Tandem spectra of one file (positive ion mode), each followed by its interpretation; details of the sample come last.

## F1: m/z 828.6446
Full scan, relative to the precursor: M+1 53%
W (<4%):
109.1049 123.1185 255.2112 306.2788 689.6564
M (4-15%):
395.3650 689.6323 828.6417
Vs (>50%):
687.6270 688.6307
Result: [M+H]+ of PE 42:2, C47H90NO8P (rule-based lipid annotation). Only the total of carbons and double bonds is known. RT = 359 s Energy setting: 20.
Peak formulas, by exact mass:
395.3650 = C29H47+
687.6270 = C45H83O4+ (loss of C2H8NO4P)
828.6417 = C47H91NO8P+ precursor

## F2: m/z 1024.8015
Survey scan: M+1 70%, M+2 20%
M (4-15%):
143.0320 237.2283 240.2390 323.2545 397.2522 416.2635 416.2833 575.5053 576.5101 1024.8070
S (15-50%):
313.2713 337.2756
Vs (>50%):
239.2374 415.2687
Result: Ion C59H110NO12+, likely [M+NH4]+ of C59H106O12; structure open. RT = 383 s Energy setting: 20.
Peak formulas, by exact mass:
239.2374 = C16H31O+
337.2756 = C21H37O3+
397.2522 = C29H33O+
415.2687 = C22H39O7+
416.2635 = C21H38NO7+
575.5053 = C37H67O4+
1024.8070 = C59H110NO12+ precursor
Ranked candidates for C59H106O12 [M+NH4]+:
CCCCCC=CCC=CCCCCCCCC(=O)OCC(COC1OC(C(=O)O)C(O)C(O)C1OC(=O)CCCCCCCCCCCCCCC)OC(=O)CCCCCCCCCCCCCCC: 0.44
not listed: 0.56

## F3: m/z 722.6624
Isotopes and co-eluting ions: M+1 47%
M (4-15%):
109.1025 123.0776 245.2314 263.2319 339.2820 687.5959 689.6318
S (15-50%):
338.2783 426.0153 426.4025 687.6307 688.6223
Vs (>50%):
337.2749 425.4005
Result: Head-group and chain ions give diacylglycerol: DG 18:2_24:0, C45H84O5, [M+NH4]+. Chain lengths come from the fragments; sn-positions and double-bond positions are open. RT = 421 s Energy setting: 20.
Peak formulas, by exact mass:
337.2749 = C21H37O3+
425.4005 = C27H53O3+
687.6307 = C45H83O4+ (loss of H2O + NH3)
688.6223 = C44H82NO4+ (loss of CH6O)

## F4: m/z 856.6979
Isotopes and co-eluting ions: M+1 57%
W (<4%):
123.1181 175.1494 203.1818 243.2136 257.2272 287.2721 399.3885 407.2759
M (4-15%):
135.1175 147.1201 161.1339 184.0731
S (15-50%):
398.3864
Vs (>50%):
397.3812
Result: *OCC1OC(OC2CCC3(C)C(=CCC4C3CCC3(C)C(C(C)CCC(CC)C(C)C)CCC43)C2)C(O)C(O)C1O with * = one 18:2 acyl chain, C53H90O7, [M+NH4]+ (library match). RT = 357 s Energy setting: 20.
Peak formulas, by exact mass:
135.1175 = C10H15+
175.1494 = C13H19+
184.0731 = C9H12O4+•
397.3812 = C29H49+
407.2759 = C31H35+

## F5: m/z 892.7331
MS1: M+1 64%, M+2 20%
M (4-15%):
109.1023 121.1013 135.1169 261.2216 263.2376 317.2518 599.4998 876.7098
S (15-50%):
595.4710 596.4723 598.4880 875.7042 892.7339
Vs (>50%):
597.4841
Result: [M+NH4]+ of TG 54:8, C57H94O6 (rule-based lipid annotation). RT = 447 s Energy setting: 20.
Peak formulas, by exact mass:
109.1023 = C8H13+
121.1013 = C9H13+
135.1169 = C10H15+
261.2216 = C18H29O+
263.2376 = C18H31O+
595.4710 = C39H63O4+
597.4841 = C39H65O4+
599.4998 = C39H67O4+
876.7098 = C56H94NO6+ (loss of CH4)
892.7339 = C57H98NO6+ precursor

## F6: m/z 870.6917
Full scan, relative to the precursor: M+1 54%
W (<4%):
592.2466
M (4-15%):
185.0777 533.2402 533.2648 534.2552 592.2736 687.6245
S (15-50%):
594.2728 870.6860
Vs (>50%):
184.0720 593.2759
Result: Level 3: PC 42:2 | C50H96NO8P | [M+H]+. RT = 387 s Energy setting: 20.
Peak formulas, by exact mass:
184.0720 = C9H12O4+•
870.6860 = C50H97NO8P+ precursor

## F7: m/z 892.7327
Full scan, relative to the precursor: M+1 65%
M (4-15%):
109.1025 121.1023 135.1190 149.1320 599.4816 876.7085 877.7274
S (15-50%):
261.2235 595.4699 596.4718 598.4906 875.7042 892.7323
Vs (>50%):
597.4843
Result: [M+NH4]+ of TG 54:8, C57H94O6 (rule-based lipid annotation). Sum composition; the individual chains are not resolved. RT = 446 s Energy setting: 20.
Peak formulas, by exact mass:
121.1023 = C9H13+
149.1320 = C11H17+
595.4699 = C39H63O4+
597.4843 = C39H65O4+
876.7085 = C56H94NO6+ (loss of CH4)
892.7323 = C57H98NO6+ precursor

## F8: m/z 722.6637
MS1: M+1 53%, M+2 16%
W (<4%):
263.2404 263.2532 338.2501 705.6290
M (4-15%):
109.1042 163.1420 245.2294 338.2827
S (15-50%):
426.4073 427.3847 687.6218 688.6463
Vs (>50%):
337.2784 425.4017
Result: Ion formula C45H88NO5+; adduct and structure open. Class: Glycerolipids. RT = 419 s Energy setting: 20.
Peak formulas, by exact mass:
337.2784 = C24H35N+•
425.4017 = C27H53O3+

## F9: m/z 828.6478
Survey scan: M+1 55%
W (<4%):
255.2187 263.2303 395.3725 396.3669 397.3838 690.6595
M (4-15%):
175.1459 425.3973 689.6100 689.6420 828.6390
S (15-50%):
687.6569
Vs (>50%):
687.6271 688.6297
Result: [M+H]+ of PE 42:2, C47H90NO8P (rule-based lipid annotation). Sum composition; the individual chains are not resolved. RT = 368 s Energy setting: 20.
Peak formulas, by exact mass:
425.3973 = C27H53O3+
687.6271 = C45H83O4+ (loss of C2H8NO4P)
689.6100 = C44H81O5+ (loss of C3H10NO3P)
689.6420 = C45H85O4+ (loss of C2H6NO4P)
828.6390 = C47H91NO8P+ precursor

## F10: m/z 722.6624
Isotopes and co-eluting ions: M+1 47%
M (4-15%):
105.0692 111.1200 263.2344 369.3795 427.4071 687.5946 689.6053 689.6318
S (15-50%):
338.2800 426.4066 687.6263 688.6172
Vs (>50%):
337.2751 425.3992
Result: Fragments are those of a diacylglycerol. Mass fits DG 18:2_24:0, C45H84O5, as [M+NH4]+. Chain lengths come from the fragments; sn-positions and double-bond positions are open. RT = 420 s Energy setting: 20.
Peak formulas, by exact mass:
105.0692 = C8H9+
337.2751 = C21H37O3+
425.3992 = C27H53O3+
687.6263 = C45H83O4+ (loss of H2O + NH3)

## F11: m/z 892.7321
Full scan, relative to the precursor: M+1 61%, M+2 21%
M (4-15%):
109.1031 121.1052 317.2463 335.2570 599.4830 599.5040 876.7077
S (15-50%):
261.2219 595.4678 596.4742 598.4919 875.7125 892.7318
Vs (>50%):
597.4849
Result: [M+NH4]+ of TG 54:8, C57H94O6 (rule-based lipid annotation). RT = 444 s Energy setting: 20.
Peak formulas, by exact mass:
261.2219 = C18H29O+
317.2463 = C21H33O2+
335.2570 = C21H35O3+
595.4678 = C39H63O4+
597.4849 = C39H65O4+
598.4919 = C39H66O4+•
599.5040 = C39H67O4+
875.7125 = C57H95O6+ (loss of NH3)
876.7077 = C56H94NO6+ (loss of CH4)
892.7318 = C57H98NO6+ precursor

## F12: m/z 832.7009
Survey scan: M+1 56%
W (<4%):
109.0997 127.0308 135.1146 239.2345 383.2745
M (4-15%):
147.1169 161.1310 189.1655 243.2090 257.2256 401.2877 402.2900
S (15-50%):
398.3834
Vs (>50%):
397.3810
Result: Putatively Sitoindoside I (C51H90O7, [M+NH4]+): CCCCCCCCCCCCCCCC(=O)OCC1OC(OC2CCC3(C)C(=CCC4C3CCC3(C)C(C(C)CCC(CC)C(C)C)CCC43)C2)C(O)C(O)C1O Chain isomers are possible. RT = 372 s Energy setting: 20.
Peak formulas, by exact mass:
147.1169 = C11H15+
243.2090 = C18H27+
257.2256 = C19H29+
397.3810 = C29H49+
401.2877 = C22H41O6+

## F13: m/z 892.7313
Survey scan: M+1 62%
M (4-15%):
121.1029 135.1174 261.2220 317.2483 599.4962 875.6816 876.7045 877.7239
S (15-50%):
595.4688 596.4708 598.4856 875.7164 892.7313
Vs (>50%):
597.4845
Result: Ion formula C57H98NO6+; adduct and structure open. Class: Glycerolipids. RT = 445 s Energy setting: 20.
Peak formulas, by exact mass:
135.1174 = C10H15+
261.2220 = C18H29O+
317.2483 = C21H33O2+
595.4688 = C39H63O4+
597.4845 = C39H65O4+
875.7164 = C57H95O6+ (loss of NH3)
876.7045 = C56H94NO6+ (loss of CH4)
892.7313 = C57H98NO6+ precursor

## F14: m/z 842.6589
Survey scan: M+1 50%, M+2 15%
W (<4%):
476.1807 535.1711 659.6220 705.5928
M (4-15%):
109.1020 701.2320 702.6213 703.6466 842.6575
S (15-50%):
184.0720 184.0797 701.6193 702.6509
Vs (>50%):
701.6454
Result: Ion formula C48H93NO8P+; adduct and structure open. Class: Glycerophospholipids. RT = 378 s Energy setting: 20.
Peak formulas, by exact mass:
109.1020 = C8H13+
184.0720 = C9H12O4+•
701.6193 = C42H86O5P+ (loss of C6H7NO3)
701.6454 = C46H85O4+ (loss of C2H8NO4P)
842.6575 = C48H93NO8P+ precursor

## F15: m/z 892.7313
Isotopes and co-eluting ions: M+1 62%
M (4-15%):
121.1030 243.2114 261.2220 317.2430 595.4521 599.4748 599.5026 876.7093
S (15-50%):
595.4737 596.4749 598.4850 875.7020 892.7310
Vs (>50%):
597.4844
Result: Ion formula C57H98NO6+; adduct and structure open. Class: Glycerolipids. RT = 444 s Energy setting: 20.
Peak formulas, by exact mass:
243.2114 = C18H27+
261.2220 = C18H29O+
595.4737 = C39H63O4+
597.4844 = C39H65O4+
599.5026 = C39H67O4+
876.7093 = C56H94NO6+ (loss of CH4)
892.7310 = C57H98NO6+ precursor

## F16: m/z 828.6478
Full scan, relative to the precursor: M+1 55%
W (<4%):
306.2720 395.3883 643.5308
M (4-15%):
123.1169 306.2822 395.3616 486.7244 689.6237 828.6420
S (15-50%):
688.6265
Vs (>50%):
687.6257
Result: Fragments are those of a phosphatidylethanolamine. Mass fits PE 42:2, C47H90NO8P, as [M+H]+. RT = 367 s Energy setting: 20.
Peak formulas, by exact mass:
123.1169 = C9H15+
687.6257 = C45H83O4+ (loss of C2H8NO4P)
828.6420 = C47H91NO8P+ precursor

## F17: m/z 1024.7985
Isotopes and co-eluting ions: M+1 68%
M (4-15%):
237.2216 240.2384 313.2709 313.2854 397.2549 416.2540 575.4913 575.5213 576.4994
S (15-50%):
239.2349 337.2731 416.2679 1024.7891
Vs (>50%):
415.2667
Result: Ion C59H110NO12+, likely [M+NH4]+ of C59H106O12; structure open. Class: Organooxygen compounds. RT = 385 s Energy setting: 20.
Peak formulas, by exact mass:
237.2216 = C16H29O+
337.2731 = C21H37O3+
397.2549 = C29H33O+
415.2667 = C22H39O7+
575.5213 = C34H71O6+
576.4994 = C36H66NO4+
Ranked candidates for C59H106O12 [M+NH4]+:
CCCCCC=CCC=CCCCCCCCC(=O)OCC(COC1OC(C(=O)O)C(O)C(O)C1OC(=O)CCCCCCCCCCCCCCC)OC(=O)CCCCCCCCCCCCCCC: 0.50
CCCCCC=CCC=CCCCCCCCC(=O)OC(COC(=O)CCCCCCCCCCCCCCC)COC1OC(C(=O)O)C(O)C(O)C1OC(=O)CCCCCCCCCCCCCCC (in silico): 0.03
not listed: 0.47

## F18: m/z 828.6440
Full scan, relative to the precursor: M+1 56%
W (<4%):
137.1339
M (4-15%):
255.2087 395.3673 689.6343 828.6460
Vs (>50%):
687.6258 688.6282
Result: phosphatidylethanolamine; PE 42:2; C47H90NO8P; [M+H]+. RT = 363 s Energy setting: 20.
Peak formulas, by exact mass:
395.3673 = C29H47+
687.6258 = C45H83O4+ (loss of C2H8NO4P)
828.6460 = C47H91NO8P+ precursor

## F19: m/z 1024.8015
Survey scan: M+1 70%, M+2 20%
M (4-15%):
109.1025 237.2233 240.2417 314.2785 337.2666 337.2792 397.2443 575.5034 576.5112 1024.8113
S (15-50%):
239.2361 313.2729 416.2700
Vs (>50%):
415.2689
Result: Ion C59H110NO12+, likely [M+NH4]+ of C59H106O12; structure open. Class: Organooxygen compounds. RT = 383 s Energy setting: 20.
Peak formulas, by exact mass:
239.2361 = C16H31O+
313.2729 = C19H37O3+
397.2443 = C18H37O9+
415.2689 = C22H39O7+
575.5034 = C37H67O4+
1024.8113 = C59H110NO12+ precursor
Ranked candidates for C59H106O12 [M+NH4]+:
CCCCCC=CCC=CCCCCCCCC(=O)OCC(COC1OC(C(=O)O)C(O)C(O)C1OC(=O)CCCCCCCCCCCCCCC)OC(=O)CCCCCCCCCCCCCCC: 0.50
CCCCCC=CCC=CCCCCCCCC(=O)OC(COC(=O)CCCCCCCCCCCCCCC)COC1OC(C(=O)O)C(O)C(O)C1OC(=O)CCCCCCCCCCCCCCC (in silico): 0.03
not listed: 0.47

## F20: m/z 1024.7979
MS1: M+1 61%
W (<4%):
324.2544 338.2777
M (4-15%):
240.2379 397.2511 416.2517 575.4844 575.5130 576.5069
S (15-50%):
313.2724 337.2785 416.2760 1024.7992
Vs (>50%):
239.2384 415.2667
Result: Ion formula C59H110NO12+; adduct and structure open. Class: Organooxygen compounds. RT = 384 s Energy setting: 20.
Peak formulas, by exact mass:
239.2384 = C16H31O+
313.2724 = C19H37O3+
337.2785 = C24H35N+•
397.2511 = C29H33O+
415.2667 = C22H39O7+
416.2517 = C17H38NO10+
575.4844 = C33H67O7+
1024.7992 = C59H110NO12+ precursor

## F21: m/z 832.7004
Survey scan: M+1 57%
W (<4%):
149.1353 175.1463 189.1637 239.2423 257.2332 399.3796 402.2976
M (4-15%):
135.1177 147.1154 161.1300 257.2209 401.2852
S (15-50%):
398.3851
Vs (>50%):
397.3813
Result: Level 2: Sitoindoside I | C51H90O7 | [M+NH4]+ | CCCCCCCCCCCCCCCC(=O)OCC1OC(OC2CCC3(C)C(=CCC4C3CCC3(C)C(C(C)CCC(CC)C(C)C)CCC43)C2)C(O)C(O)C1O Chain isomers are possible. Belongs to Lipids and lipid-like molecules / Steroids and steroid derivatives. RT = 371 s Energy setting: 20.
Peak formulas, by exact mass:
135.1177 = C10H15+
189.1637 = C14H21+
397.3813 = C29H49+
401.2852 = C29H37O+

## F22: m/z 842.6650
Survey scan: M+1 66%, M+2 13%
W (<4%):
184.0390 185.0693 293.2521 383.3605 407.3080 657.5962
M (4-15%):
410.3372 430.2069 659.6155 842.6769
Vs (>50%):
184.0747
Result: Level 3: PC 40:2 | C48H92NO8P | [M+H]+. RT = 353 s Energy setting: 20.
Peak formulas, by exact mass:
184.0747 = C12H10NO+
410.3372 = C21H49NO4P+

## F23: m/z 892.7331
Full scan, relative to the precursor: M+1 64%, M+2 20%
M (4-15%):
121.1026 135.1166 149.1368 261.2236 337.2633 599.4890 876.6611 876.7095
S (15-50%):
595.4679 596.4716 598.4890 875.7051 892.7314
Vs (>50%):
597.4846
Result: [M+NH4]+ of TG 54:8, C57H94O6 (rule-based lipid annotation). Sum composition; the individual chains are not resolved. RT = 447 s Energy setting: 20.
Peak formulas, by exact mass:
135.1166 = C10H15+
595.4679 = C39H63O4+
597.4846 = C39H65O4+
876.7095 = C56H94NO6+ (loss of CH4)
892.7314 = C57H98NO6+ precursor

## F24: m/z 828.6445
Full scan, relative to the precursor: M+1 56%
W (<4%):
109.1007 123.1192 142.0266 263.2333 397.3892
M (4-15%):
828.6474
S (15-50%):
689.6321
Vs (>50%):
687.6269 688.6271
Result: PE 42:2, C47H90NO8P, [M+H]+; phosphatidylethanolamine by its class-specific fragments. RT = 359 s Energy setting: 20.
Peak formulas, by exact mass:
687.6269 = C45H83O4+ (loss of C2H8NO4P)
688.6271 = C44H82NO4+ (loss of C3H9O4P)
828.6474 = C47H91NO8P+ precursor

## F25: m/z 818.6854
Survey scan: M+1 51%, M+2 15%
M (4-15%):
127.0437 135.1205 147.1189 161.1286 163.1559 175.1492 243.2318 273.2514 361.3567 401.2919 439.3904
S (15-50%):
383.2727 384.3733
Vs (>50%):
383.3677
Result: C50H88O7, [M+NH4]+: Glucopyranoside, (3beta,24R)-ergost-5-en-3-yl, 6-hexadecanoate or an isomer (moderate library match). C1CC2(C)C(=CCC3C2CCC2(C)C(C(C)CCC(C)C(C)C)CCC32)CC1OC1OC(COC(=O)CCCCCCCCCCCCCCC)C(O)C(O)C1O Chain isomers are possible. RT = 360 s Energy setting: 20.
Peak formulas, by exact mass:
175.1492 = C13H19+
243.2318 = C15H31O2+
383.2727 = C29H35+
383.3677 = C28H47+

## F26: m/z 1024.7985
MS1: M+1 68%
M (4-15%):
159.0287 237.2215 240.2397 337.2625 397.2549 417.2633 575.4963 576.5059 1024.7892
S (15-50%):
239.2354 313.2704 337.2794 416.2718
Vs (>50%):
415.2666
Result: Ion C59H110NO12+, likely [M+NH4]+ of C59H106O12; structure open. RT = 385 s Energy setting: 20.
Peak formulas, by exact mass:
159.0287 = C6H7O5+
237.2215 = C16H29O+
239.2354 = C16H31O+
397.2549 = C29H33O+
415.2666 = C22H39O7+
417.2633 = C25H37O5+
Ranked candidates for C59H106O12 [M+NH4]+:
CCCCCC=CCC=CCCCCCCCC(=O)OCC(COC1OC(C(=O)O)C(O)C(O)C1OC(=O)CCCCCCCCCCCCCCC)OC(=O)CCCCCCCCCCCCCCC: 0.50
CCCCCC=CCC=CCCCCCCCC(=O)OC(COC(=O)CCCCCCCCCCCCCCC)COC1OC(C(=O)O)C(O)C(O)C1OC(=O)CCCCCCCCCCCCCCC (in silico): 0.03
not listed: 0.47

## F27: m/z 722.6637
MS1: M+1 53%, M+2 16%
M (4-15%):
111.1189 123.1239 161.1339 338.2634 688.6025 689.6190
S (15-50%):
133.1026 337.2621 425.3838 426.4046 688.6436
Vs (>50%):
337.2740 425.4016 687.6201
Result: Ion formula C45H88NO5+; adduct and structure open. Class: Glycerolipids. RT = 419 s Energy setting: 20.
Peak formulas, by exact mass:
337.2621 = C20H35NO3+•
337.2740 = C21H37O3+
425.4016 = C27H53O3+

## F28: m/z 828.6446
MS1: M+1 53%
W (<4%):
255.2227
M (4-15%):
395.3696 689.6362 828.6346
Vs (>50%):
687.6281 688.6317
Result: Fragments are those of a phosphatidylethanolamine. Mass fits PE 42:2, C47H90NO8P, as [M+H]+. RT = 360 s Energy setting: 20.
Peak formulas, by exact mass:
395.3696 = C29H47+
687.6281 = C45H83O4+ (loss of C2H8NO4P)

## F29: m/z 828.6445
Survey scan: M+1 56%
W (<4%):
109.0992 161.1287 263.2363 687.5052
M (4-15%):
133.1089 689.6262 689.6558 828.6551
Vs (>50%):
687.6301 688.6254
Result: PE 42:2, C47H90NO8P, [M+H]+; phosphatidylethanolamine by its class-specific fragments. RT = 358 s Energy setting: 20.
Peak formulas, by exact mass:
687.6301 = C45H83O4+ (loss of C2H8NO4P)
688.6254 = C44H82NO4+ (loss of C3H9O4P)
828.6551 = C47H91NO8P+ precursor

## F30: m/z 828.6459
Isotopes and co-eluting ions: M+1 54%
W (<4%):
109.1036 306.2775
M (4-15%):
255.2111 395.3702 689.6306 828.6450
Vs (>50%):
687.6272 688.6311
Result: PE 42:2, C47H90NO8P, [M+H]+; phosphatidylethanolamine by its class-specific fragments. Only the total of carbons and double bonds is known. RT = 362 s Energy setting: 20.
Peak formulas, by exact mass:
255.2111 = C19H27+
687.6272 = C45H83O4+ (loss of C2H8NO4P)
828.6450 = C47H91NO8P+ precursor

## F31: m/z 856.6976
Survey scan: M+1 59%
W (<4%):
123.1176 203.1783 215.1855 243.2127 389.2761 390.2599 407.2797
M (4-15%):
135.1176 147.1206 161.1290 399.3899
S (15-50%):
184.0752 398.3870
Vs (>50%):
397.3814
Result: Ion formula C53H94NO7+; adduct and structure open. Class: Steroids and steroid derivatives. RT = 359 s Energy setting: 20.
Peak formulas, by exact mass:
135.1176 = C10H15+
184.0752 = C12H10NO+
397.3814 = C29H49+

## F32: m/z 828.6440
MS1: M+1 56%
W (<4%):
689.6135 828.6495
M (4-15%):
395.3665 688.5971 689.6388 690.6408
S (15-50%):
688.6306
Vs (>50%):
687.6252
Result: PE 42:2, C47H90NO8P, [M+H]+; phosphatidylethanolamine by its class-specific fragments. RT = 364 s Energy setting: 20.
Peak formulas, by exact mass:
395.3665 = C29H47+
687.6252 = C45H83O4+ (loss of C2H8NO4P)
688.5971 = C40H83NO5P+ (loss of C7H8O3)
828.6495 = C47H91NO8P+ precursor

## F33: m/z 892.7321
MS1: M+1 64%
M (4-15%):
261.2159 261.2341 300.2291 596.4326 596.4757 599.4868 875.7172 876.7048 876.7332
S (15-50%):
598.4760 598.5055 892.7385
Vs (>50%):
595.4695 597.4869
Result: triacylglycerol; TG 54:8; C57H94O6; [M+NH4]+. Sum composition; the individual chains are not resolved. RT = 443 s Energy setting: 20.
Peak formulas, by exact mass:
595.4695 = C39H63O4+
596.4326 = C37H58NO5+
597.4869 = C39H65O4+
598.5055 = C35H68NO6+
599.4868 = C38H65NO4+•
875.7172 = C57H95O6+ (loss of NH3)
876.7048 = C56H94NO6+ (loss of CH4)
892.7385 = C57H98NO6+ precursor

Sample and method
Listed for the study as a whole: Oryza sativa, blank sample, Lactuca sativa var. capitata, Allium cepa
Mass spectrometer: Waters Xevo G2 Q-Tof
Run details: growth med: soil (promix and vermiculite); tissue: leaf, stem; cultivar: Good smile; organism: Helianthus annuus
Dataset: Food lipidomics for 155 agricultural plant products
